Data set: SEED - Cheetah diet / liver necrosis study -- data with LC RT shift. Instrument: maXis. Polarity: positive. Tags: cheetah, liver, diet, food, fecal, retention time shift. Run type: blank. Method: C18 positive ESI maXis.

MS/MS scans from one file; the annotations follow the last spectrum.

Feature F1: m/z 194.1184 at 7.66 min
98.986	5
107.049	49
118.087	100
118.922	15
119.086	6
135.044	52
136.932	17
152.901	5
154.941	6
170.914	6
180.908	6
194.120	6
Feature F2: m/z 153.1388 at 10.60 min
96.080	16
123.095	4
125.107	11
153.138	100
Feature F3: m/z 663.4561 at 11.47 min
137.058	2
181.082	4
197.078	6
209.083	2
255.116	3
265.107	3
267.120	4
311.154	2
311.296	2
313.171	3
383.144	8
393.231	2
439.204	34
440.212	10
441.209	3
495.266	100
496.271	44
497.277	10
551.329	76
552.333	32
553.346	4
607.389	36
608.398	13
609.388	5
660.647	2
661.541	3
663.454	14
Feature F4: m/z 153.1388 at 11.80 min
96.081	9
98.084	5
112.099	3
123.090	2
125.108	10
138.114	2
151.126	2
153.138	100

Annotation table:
F1 (194.1184): Composition C11H16NO2+; not identified further.
F2 (153.1388): Composition C9H17N2+; not identified further. Likely class: Azepanes. (p = 1.00)
F3 (663.4561): Tris(2,4-di-tert-butylphenyl)phosphate, C42H63O4P, [M+H]+, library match (level 2). SMILES CC(C)(C)c1ccc(OP(=O)(Oc2ccc(C(C)(C)C)cc2C(C)(C)C)Oc2ccc(C(C)(C)C)cc2C(C)(C)C)c(C(C)(C)C)c1
F4 (153.1388): Composition C9H17N2+; not identified further. Likely class: Azepanes. (p = 1.00)
